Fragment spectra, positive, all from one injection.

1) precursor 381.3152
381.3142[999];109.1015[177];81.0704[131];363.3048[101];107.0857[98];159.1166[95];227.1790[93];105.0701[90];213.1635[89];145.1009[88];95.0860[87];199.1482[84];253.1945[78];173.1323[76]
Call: Ion formula C27H41O+; adduct and structure open. Class: Steroids and steroid derivatives. Possibly formed in the source. Retention 5.3 min.
Annotated peaks: m/z 81.0704 C6H9+ | m/z 95.0860 C7H11+ | m/z 105.0701 C8H9+ | m/z 107.0857 C8H11+ | m/z 109.1015 C8H13+ | m/z 145.1009 C11H13+ | m/z 159.1166 C12H15+ | m/z 173.1323 C13H17+ | m/z 199.1482 C15H19+ (C12H22O lost) | m/z 213.1635 C16H21+ (C11H20O lost) | m/z 227.1790 C17H23+ (C10H18O lost) | m/z 363.3048 C27H39+ (H2O lost) | m/z 381.3142 C27H41O+ (precursor)

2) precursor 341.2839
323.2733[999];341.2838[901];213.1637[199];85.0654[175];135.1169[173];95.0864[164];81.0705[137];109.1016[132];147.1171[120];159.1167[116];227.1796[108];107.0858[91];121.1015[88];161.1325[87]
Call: Ion formula C24H37O+; adduct and structure open. Class: Steroids and steroid derivatives. Retention 6.5 min.
Annotated peaks: m/z 81.0705 C6H9+ | m/z 85.0654 C5H9O+ | m/z 95.0864 C7H11+ | m/z 107.0858 C8H11+ | m/z 109.1016 C8H13+ | m/z 135.1169 C10H15+ | m/z 147.1171 C11H15+ (C13H22O lost) | m/z 159.1167 C12H15+ (C12H22O lost) | m/z 161.1325 C12H17+ (C12H20O lost) | m/z 213.1637 C16H21+ (C8H16O lost) | m/z 227.1796 C17H23+ (C7H14O lost) | m/z 323.2733 C24H35+ (H2O lost) | m/z 341.2838 C24H37O+ (precursor)

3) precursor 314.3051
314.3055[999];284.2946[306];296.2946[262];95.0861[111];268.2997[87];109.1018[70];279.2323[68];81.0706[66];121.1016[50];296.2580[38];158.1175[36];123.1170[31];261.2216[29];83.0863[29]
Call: Ion formula C19H40NO2+; adduct and structure open. Retention 5.6 min.
Annotated peaks: m/z 81.0706 C6H9+ | m/z 83.0863 C6H11+ | m/z 95.0861 C7H11+ | m/z 109.1018 C8H13+ | m/z 123.1170 C9H15+ (C10H25NO2 lost) | m/z 158.1175 C8H16NO2+ (C11H24 lost) | m/z 268.2997 C18H38N+ (CH2O2 lost) | m/z 284.2946 C18H38NO+ (CH2O lost) | m/z 296.2946 C19H38NO+ (H2O lost) | m/z 314.3055 C19H40NO2+ (precursor)

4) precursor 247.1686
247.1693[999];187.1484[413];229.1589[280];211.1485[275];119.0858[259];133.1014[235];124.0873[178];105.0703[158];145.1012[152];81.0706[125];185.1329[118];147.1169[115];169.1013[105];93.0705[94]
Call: Ion formula C16H23O2+; adduct and structure open. Retention 5.7 min.
Annotated peaks: m/z 81.0706 C6H9+ (C10H14O2 lost) | m/z 93.0705 C7H9+ (C9H14O2 lost) | m/z 105.0703 C8H9+ (C8H14O2 lost) | m/z 119.0858 C9H11+ (C7H12O2 lost) | m/z 133.1014 C10H13+ (C6H10O2 lost) | m/z 145.1012 C11H13+ (C5H10O2 lost) | m/z 147.1169 C11H15+ (C5H8O2 lost) | m/z 169.1013 C13H13+ (C3H10O2 lost) | m/z 185.1329 C14H17+ (C2H6O2 lost) | m/z 187.1484 C14H19+ (C2H4O2 lost) | m/z 211.1485 C16H19+ (2 H2O lost) | m/z 229.1589 C16H21O+ (H2O lost) | m/z 247.1693 C16H23O2+ (precursor)

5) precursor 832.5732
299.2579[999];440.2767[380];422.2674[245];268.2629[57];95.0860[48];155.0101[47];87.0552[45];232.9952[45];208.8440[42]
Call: Not annotated. Retention 5.8 min.

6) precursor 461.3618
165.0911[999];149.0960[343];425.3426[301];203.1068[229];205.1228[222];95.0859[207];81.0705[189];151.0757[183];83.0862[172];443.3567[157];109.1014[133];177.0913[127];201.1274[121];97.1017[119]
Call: Ion formula C29H49O4+; adduct and structure open. Class: Prenol lipids. Retention 6.6 min.
Annotated peaks: m/z 81.0705 C6H9+ | m/z 83.0862 C6H11+ | m/z 95.0859 C7H11+ | m/z 97.1017 C7H13+ | m/z 109.1014 C8H13+ | m/z 149.0960 C10H13O+ | m/z 151.0757 C9H11O2+ | m/z 165.0911 C10H13O2+ | m/z 177.0913 C11H13O2+ | m/z 201.1274 C14H17O+ | m/z 203.1068 C13H15O2+ | m/z 205.1228 C13H17O2+ | m/z 425.3426 C29H45O2+ (2 H2O lost)

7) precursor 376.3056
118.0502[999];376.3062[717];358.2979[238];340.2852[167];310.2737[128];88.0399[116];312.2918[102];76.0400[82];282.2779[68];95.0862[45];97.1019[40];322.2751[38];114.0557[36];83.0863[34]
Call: Likely formula C20H41NO5 ([M+H]+, ion C20H42NO5+). Class: Carboxylic acids and derivatives. Retention 5.6 min.
Annotated peaks: m/z 76.0400 C2H6NO2+ | m/z 88.0399 C3H6NO2+ | m/z 95.0862 C7H11+ | m/z 97.1019 C7H13+ | m/z 118.0502 C4H8NO3+ | m/z 310.2737 C19H36NO2+ (CH6O3 lost) | m/z 340.2852 C20H38NO3+ (2 H2O lost) | m/z 376.3062 C20H42NO5+ (precursor)
Candidates for C20H41NO5 [M+H]+, with the chance of each: CCCCCCCCCCCCCCC(O)C(O)C(CO)NCC(=O)O (in silico) 0.17 | other 0.83

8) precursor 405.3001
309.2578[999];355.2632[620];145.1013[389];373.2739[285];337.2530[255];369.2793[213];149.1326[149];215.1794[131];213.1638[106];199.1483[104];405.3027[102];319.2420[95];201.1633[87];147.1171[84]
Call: Putatively methyl (3alpha)-3-hydroxy-12-oxocholan-24-oate (C25H40O4, [M+H]+): C12CCC(C(C)CCC(=O)OC)C1(C)C(=O)CC1C2CCC2CC(O)CCC21C. Belongs to Lipids and lipid-like molecules > Steroids and steroid derivatives. Retention 6.2 min.
Annotated peaks: m/z 145.1013 C11H13+ | m/z 147.1171 C11H15+ | m/z 149.1326 C11H17+ | m/z 199.1483 C15H19+ | m/z 201.1633 C15H21+ | m/z 213.1638 C16H21+ (C9H20O4 lost) | m/z 215.1794 C16H23+ (C9H18O4 lost) | m/z 309.2578 C23H33+ (C2H8O4 lost) | m/z 319.2420 C24H31+ (CH10O4 lost) | m/z 337.2530 C24H33O+ (CH8O3 lost) | m/z 355.2632 C24H35O2+ (CH6O2 lost) | m/z 369.2793 C25H37O2+ (2 H2O lost) | m/z 373.2739 C24H37O3+ (CH4O lost) | m/z 405.3027 C25H41O4+ (precursor)

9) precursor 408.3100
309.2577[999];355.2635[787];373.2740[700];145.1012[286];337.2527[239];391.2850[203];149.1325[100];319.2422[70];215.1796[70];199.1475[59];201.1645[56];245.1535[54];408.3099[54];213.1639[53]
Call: Level 3: C24H38O4 | [M+NH4]+ | 12-Ketolithocholic acid or isomer | CC(CCC(=O)O)C1CCC2C3CCC4CC(O)CCC4(C)C3CC(=O)C12C. Compound class: Lipids and lipid-like molecules > Steroids and steroid derivatives. Retention 5.5 min.
Annotated peaks: m/z 309.2577 C23H33+ (CH9NO4 lost) | m/z 337.2527 C24H33O+ (H9NO3 lost) | m/z 355.2635 C24H35O2+ (2 H2O + NH3 lost) | m/z 373.2740 C24H37O3+ (H2O + NH3 lost) | m/z 391.2850 C24H39O4+ (NH3 lost) | m/z 408.3099 C24H42NO4+ (precursor)

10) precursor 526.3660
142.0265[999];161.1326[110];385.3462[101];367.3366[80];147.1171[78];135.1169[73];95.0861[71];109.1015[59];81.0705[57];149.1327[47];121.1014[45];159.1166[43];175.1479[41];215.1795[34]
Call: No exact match. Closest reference: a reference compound, CC(C)CCCC(C)C1CCC2C3CC=C4CC(OP(=O)(O)OCCN)CCC4(C)C3CCC12C ([M+H]+ 510.3707), shifted by +15.9949 (+O). 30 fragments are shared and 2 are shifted. That gives C29H52NO5P ([M+H]+). Suggests an extra oxygen (hydroxylated or oxidized form). The formula is firmer than the structure. Retention 5.4 min.
Annotated peaks: m/z 81.0705 C6H9+ | m/z 95.0861 C7H11+ | m/z 109.1015 C8H13+ | m/z 135.1169 C10H15+ | m/z 142.0265 C2H9NO4P+ | m/z 147.1171 C11H15+ | m/z 149.1327 C11H17+ | m/z 159.1166 C12H15+ | m/z 161.1326 C12H17+ | m/z 175.1479 C13H19+ | m/z 215.1795 C16H23+ | m/z 385.3462 C27H45O+ (C2H8NO4P lost)

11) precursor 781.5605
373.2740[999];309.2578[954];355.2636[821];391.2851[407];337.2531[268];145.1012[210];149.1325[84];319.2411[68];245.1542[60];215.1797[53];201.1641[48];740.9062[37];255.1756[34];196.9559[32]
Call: Ion formula C48H77O8+; adduct and structure open. Class: Steroids and steroid derivatives. Retention 5.5 min.
Annotated peaks: m/z 145.1012 C11H13+ | m/z 149.1325 C11H17+ | m/z 201.1641 C15H21+ | m/z 215.1797 C16H23+ | m/z 245.1542 C16H21O2+ | m/z 309.2578 C23H33+ | m/z 337.2531 C24H33O+ | m/z 355.2636 C24H35O2+ | m/z 373.2740 C24H37O3+ | m/z 391.2851 C24H39O4+

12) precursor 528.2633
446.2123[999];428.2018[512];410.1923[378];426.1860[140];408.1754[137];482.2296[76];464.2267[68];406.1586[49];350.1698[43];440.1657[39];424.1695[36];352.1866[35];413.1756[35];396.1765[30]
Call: No annotation. Retention 5.7 min.

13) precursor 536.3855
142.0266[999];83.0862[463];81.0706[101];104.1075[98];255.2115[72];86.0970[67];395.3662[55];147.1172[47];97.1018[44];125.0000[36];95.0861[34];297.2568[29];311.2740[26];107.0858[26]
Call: Likely formula C31H54NO4P ([M+H]+, ion C31H55NO4P+). Retention 7.1 min.
Annotated peaks: m/z 81.0706 C6H9+ | m/z 83.0862 C6H11+ | m/z 86.0970 C5H12N+ | m/z 97.1018 C7H13+ | m/z 104.1075 C5H14NO+ | m/z 142.0266 C2H9NO4P+ | m/z 147.1172 C11H15+ | m/z 255.2115 C19H27+
Candidates for C31H54NO4P [M+H]+, with the chance of each: CCC(C=CC(C)C1CCC2C3CC=C4CC(OP(=O)(O)OCCN)CCC4(C)C3CCC12C)C(C)C (in silico) 0.22 | other 0.78

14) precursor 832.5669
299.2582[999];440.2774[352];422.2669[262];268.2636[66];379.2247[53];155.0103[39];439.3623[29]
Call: No annotation. Retention 5.7 min.

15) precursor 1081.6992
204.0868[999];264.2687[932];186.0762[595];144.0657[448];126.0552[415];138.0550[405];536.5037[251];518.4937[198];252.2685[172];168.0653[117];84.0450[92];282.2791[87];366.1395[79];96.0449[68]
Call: Ion formula C54H101N2O19+; adduct and structure open. Class: Sphingolipids. Retention 8.0 min.
Annotated peaks: m/z 84.0450 C4H6NO+ | m/z 96.0449 C5H6NO+ | m/z 126.0552 C6H8NO2+ | m/z 138.0550 C7H8NO2+ | m/z 144.0657 C6H10NO3+ | m/z 168.0653 C8H10NO3+ | m/z 186.0762 C8H12NO4+ | m/z 204.0868 C8H14NO5+ | m/z 252.2685 C17H34N+ | m/z 264.2687 C18H34N+ | m/z 282.2791 C18H36NO+ | m/z 366.1395 C14H24NO10+ | m/z 518.4937 C34H64NO2+

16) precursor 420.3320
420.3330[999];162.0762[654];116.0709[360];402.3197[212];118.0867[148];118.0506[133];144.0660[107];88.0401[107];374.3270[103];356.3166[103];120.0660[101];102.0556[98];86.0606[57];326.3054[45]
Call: Likely formula C22H45NO6 ([M+H]+, ion C22H46NO6+). Retention 5.6 min.
Annotated peaks: m/z 86.0606 C4H8NO+ | m/z 88.0401 C3H6NO2+ | m/z 102.0556 C4H8NO2+ | m/z 116.0709 C5H10NO2+ | m/z 118.0506 C4H8NO3+ | m/z 118.0867 C5H12NO2+ | m/z 120.0660 C4H10NO3+ | m/z 144.0660 C6H10NO3+ | m/z 162.0762 C6H12NO4+ | m/z 326.3054 C20H40NO2+ (C2H6O4 lost) | m/z 356.3166 C21H42NO3+ (CH2O2 + H2O lost) | m/z 374.3270 C21H44NO4+ (CH2O2 lost) | m/z 420.3330 C22H46NO6+ (precursor)
Candidates for C22H45NO6 [M+H]+, with the chance of each: CCCCCCCCCCCCCCC(O)C(O)C(CO)NC(C(=O)O)C(C)O (in silico) 0.18 | other 0.82

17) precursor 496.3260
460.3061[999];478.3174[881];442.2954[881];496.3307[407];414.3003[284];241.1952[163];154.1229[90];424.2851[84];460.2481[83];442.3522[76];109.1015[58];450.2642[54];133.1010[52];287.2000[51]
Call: Best ion formula, uncertain: C27H46NO7+. Retention 5.3 min.
Annotated peaks: m/z 109.1015 C8H13+ | m/z 133.1010 C10H13+ | m/z 154.1229 C9H16NO+ | m/z 241.1952 C18H25+ | m/z 414.3003 C26H40NO3+ (CH6O4 lost) | m/z 424.2851 C27H38NO3+ (H8O4 lost) | m/z 442.2954 C27H40NO4+ (3 H2O lost) | m/z 460.3061 C27H42NO5+ (2 H2O lost) | m/z 478.3174 C27H44NO6+ (H2O lost) | m/z 496.3307 C27H46NO7+ (precursor)

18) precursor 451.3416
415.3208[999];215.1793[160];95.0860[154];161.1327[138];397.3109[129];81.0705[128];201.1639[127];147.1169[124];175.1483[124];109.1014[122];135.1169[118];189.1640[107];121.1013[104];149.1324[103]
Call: Likely formula C27H46O5 ([M+H]+, ion C27H47O5+). Class: Steroids and steroid derivatives. Retention 5.6 min.
Annotated peaks: m/z 81.0705 C6H9+ | m/z 95.0860 C7H11+ | m/z 109.1014 C8H13+ | m/z 135.1169 C10H15+ | m/z 147.1169 C11H15+ | m/z 149.1324 C11H17+ | m/z 161.1327 C12H17+ | m/z 175.1483 C13H19+ | m/z 189.1640 C14H21+ | m/z 201.1639 C15H21+ | m/z 215.1793 C16H23+ | m/z 397.3109 C27H41O2+ (3 H2O lost) | m/z 415.3208 C27H43O3+ (2 H2O lost)
Candidates for C27H46O5 [M+H]+, with the chance of each: 3alpha,7alpha,24-trihydroxy-5beta-cholestan-26-oic acid, CC(CCC(O)C(C)C(=O)O)C1CCC2C3C(O)CC4CC(O)CCC4(C)C3CCC12C 0.06 | CC(CCC(O)C(C)C(=O)O)C1CCC2C3CC(O)C4CC(O)CCC4(C)C3CCC12C 0.05 | CC(CCCC(CO)C(=O)O)C1CCC2C3C(O)CC4CC(O)CCC4(C)C3CCC12C (in silico) 0.04 | other 0.85

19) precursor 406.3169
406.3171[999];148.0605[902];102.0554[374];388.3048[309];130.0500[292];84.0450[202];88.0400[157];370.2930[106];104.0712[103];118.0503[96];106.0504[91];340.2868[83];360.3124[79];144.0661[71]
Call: Likely formula C21H43NO6 ([M+H]+, ion C21H44NO6+). Retention 5.6 min.
Annotated peaks: m/z 84.0450 C4H6NO+ | m/z 88.0400 C3H6NO2+ | m/z 102.0554 C4H8NO2+ | m/z 104.0712 C4H10NO2+ | m/z 106.0504 C3H8NO3+ | m/z 118.0503 C4H8NO3+ | m/z 130.0500 C5H8NO3+ | m/z 144.0661 C6H10NO3+ | m/z 148.0605 C5H10NO4+ | m/z 360.3124 C20H42NO4+ (CH2O2 lost) | m/z 406.3171 C21H44NO6+ (precursor)

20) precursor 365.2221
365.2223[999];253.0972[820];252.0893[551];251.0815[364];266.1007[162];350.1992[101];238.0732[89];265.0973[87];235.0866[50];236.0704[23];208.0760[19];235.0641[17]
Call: Likely formula C23H28N2O2 ([M+H]+, ion C23H29N2O2+). Class: Anthracenes. Retention 7.8 min.
Annotated peaks: m/z 235.0866 C15H11N2O+ (C8H18O lost) | m/z 238.0732 C14H10N2O2+• | m/z 251.0815 C15H11N2O2+ (C8H18 lost) | m/z 252.0893 C15H12N2O2+• | m/z 253.0972 C15H13N2O2+ (C8H16 lost) | m/z 265.0973 C16H13N2O2+ (C7H16 lost) | m/z 350.1992 C22H26N2O2+• | m/z 365.2223 C23H29N2O2+ (precursor)
Candidates for C23H28N2O2 [M+H]+, with the chance of each: 1-(methylamino)-4-(octylamino)anthracene-9,10-dione, CCCCCCCCNc1ccc(NC)c2c1C(=O)c1ccccc1C2=O 0.47 | 1-(2-ethylhexylamino)-4-(methylamino)anthracene-9,10-dione, CCCCC(CC)CNc1ccc(NC)c2c1C(=O)c1ccccc1C2=O 0.18 | other 0.35

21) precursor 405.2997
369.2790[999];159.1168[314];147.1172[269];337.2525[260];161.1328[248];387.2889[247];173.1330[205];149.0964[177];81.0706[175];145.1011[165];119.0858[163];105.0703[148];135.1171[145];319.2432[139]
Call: Ion formula C25H41O4+; adduct and structure open. Class: Steroids and steroid derivatives. Retention 5.4 min.
Annotated peaks: m/z 81.0706 C6H9+ | m/z 105.0703 C8H9+ | m/z 119.0858 C9H11+ | m/z 135.1171 C10H15+ | m/z 145.1011 C11H13+ | m/z 147.1172 C11H15+ | m/z 149.0964 C10H13O+ | m/z 159.1168 C12H15+ | m/z 161.1328 C12H17+ | m/z 173.1330 C13H17+ | m/z 319.2432 C24H31+ (CH10O4 lost) | m/z 337.2525 C24H33O+ (CH8O3 lost) | m/z 369.2790 C25H37O2+ (2 H2O lost) | m/z 387.2889 C25H39O3+ (H2O lost)

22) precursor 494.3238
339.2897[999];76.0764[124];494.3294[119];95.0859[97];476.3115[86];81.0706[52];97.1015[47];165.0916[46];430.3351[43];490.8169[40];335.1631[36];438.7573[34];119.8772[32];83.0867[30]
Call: Likely formula C24H48NO7P ([M+H]+, ion C24H49NO7P+). Class: Glycerophospholipids. Retention 6.1 min.
Annotated peaks: m/z 76.0764 C3H10NO+ | m/z 81.0706 C6H9+ | m/z 95.0859 C7H11+ | m/z 97.1015 C7H13+ | m/z 165.0916 C10H13O2+ | m/z 339.2897 C21H39O3+ (C3H10NO4P lost) | m/z 494.3294 C24H49NO7P+ (precursor)
Candidates for C24H48NO7P [M+H]+, with the chance of each: CCCCCCCCC=CCCCCCCCC(=O)OCC(O)COP(=O)(O)OCCNC (in silico) 0.14 | CCCCCCCCC=CCCCCCCCC(=O)OC(CO)COP(=O)(O)OCCNC (in silico) 0.08 | other 0.78

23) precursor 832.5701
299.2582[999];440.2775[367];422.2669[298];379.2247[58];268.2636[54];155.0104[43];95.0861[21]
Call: Not annotated. Retention 5.8 min.

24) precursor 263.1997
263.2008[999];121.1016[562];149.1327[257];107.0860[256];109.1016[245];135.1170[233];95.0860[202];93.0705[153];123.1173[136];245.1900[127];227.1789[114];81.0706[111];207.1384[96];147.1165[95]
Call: Ion formula C17H27O2+; adduct and structure open. Retention 5.7 min.
Annotated peaks: m/z 81.0706 C6H9+ (C11H18O2 lost) | m/z 93.0705 C7H9+ (C10H18O2 lost) | m/z 95.0860 C7H11+ (C10H16O2 lost) | m/z 107.0860 C8H11+ (C9H16O2 lost) | m/z 109.1016 C8H13+ (C9H14O2 lost) | m/z 123.1173 C9H15+ (C8H12O2 lost) | m/z 135.1170 C10H15+ (C7H12O2 lost) | m/z 147.1165 C11H15+ (C6H12O2 lost) | m/z 149.1327 C11H17+ (C6H10O2 lost) | m/z 207.1384 C13H19O2+ (C4H8 lost) | m/z 227.1789 C17H23+ (2 H2O lost) | m/z 245.1900 C17H25O+ (H2O lost) | m/z 263.2008 C17H27O2+ (precursor)

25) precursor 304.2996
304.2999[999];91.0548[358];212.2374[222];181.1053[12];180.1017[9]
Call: Ion formula C21H38N+; adduct and structure open. Class: Benzene and substituted derivatives. Retention 5.4 min.
Annotated peaks: m/z 91.0548 C7H7+ | m/z 212.2374 C14H30N+ (C7H8 lost) | m/z 304.2999 C21H38N+ (precursor)

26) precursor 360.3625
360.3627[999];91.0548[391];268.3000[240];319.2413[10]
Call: Ion formula C25H46N+; adduct and structure open. Class: Benzene and substituted derivatives. Retention 6.1 min.
Annotated peaks: m/z 91.0548 C7H7+ | m/z 268.3000 C18H38N+ (C7H8 lost) | m/z 360.3627 C25H46N+ (precursor)

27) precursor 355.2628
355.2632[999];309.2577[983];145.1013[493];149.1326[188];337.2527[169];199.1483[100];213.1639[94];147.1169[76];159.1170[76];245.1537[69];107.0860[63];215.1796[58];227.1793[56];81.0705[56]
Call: Ion formula C24H35O2+; adduct and structure open. Class: Steroids and steroid derivatives. Possibly formed in the source. Retention 5.5 min.
Annotated peaks: m/z 81.0705 C6H9+ | m/z 107.0860 C8H11+ | m/z 145.1013 C11H13+ | m/z 147.1169 C11H15+ | m/z 149.1326 C11H17+ | m/z 159.1170 C12H15+ (C12H20O2 lost) | m/z 199.1483 C15H19+ (C9H16O2 lost) | m/z 213.1639 C16H21+ (C8H14O2 lost) | m/z 215.1796 C16H23+ (C8H12O2 lost) | m/z 227.1793 C17H23+ (C7H12O2 lost) | m/z 245.1537 C16H21O2+ (C8H14 lost) | m/z 309.2577 C23H33+ (CH2O2 lost) | m/z 337.2527 C24H33O+ (H2O lost) | m/z 355.2632 C24H35O2+ (precursor)

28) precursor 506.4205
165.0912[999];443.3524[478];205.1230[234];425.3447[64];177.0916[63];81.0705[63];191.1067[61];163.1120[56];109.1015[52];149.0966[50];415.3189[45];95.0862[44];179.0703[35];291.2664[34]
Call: Best ion formula, uncertain: C31H56NO4+. Retention 7.8 min.
Annotated peaks: m/z 81.0705 C6H9+ | m/z 95.0862 C7H11+ | m/z 109.1015 C8H13+ | m/z 149.0966 C10H13O+ | m/z 163.1120 C11H15O+ | m/z 165.0912 C10H13O2+ | m/z 177.0916 C11H13O2+ | m/z 191.1067 C12H15O2+ | m/z 205.1230 C13H17O2+ | m/z 443.3524 C29H47O3+ (C2H9NO lost)

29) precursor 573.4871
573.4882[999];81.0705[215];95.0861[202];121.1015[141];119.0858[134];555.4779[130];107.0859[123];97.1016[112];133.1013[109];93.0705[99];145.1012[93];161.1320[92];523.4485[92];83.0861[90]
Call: Best ion formula, uncertain: C37H65O4+. Retention 9.3 min.
Annotated peaks: m/z 81.0705 C6H9+ | m/z 83.0861 C6H11+ | m/z 93.0705 C7H9+ | m/z 95.0861 C7H11+ | m/z 97.1016 C7H13+ | m/z 107.0859 C8H11+ | m/z 119.0858 C9H11+ | m/z 133.1013 C10H13+ | m/z 145.1012 C11H13+ | m/z 161.1320 C12H17+ | m/z 555.4779 C37H63O3+ (H2O lost) | m/z 573.4882 C37H65O4+ (precursor)

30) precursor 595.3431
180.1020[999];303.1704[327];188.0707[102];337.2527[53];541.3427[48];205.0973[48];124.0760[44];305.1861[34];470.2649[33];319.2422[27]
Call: Unknown. Retention 5.4 min.

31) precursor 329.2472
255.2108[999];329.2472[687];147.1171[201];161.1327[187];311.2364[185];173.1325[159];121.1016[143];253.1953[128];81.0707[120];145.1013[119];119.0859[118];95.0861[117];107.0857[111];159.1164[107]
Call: Ion formula C22H33O2+; adduct and structure open. Class: Steroids and steroid derivatives. Retention 5.3 min.
Annotated peaks: m/z 81.0707 C6H9+ | m/z 95.0861 C7H11+ | m/z 107.0857 C8H11+ | m/z 119.0859 C9H11+ | m/z 145.1013 C11H13+ (C11H20O2 lost) | m/z 147.1171 C11H15+ (C11H18O2 lost) | m/z 159.1164 C12H15+ (C10H18O2 lost) | m/z 161.1327 C12H17+ (C10H16O2 lost) | m/z 173.1325 C13H17+ (C9H16O2 lost) | m/z 253.1953 C19H25+ (C3H8O2 lost) | m/z 255.2108 C19H27+ (C3H6O2 lost) | m/z 329.2472 C22H33O2+ (precursor)

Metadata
Species: Mus musculus
Acquired on: Q Exactive
Diet phase: returned to normal diet
Health: healthy
Material: feces
Extract: methanol-water (4:1)
Method: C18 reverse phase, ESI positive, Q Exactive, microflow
Treatment: normal diet (control)
Time: day 75
Data set: 09182020 Mouse diet study microflow
Repository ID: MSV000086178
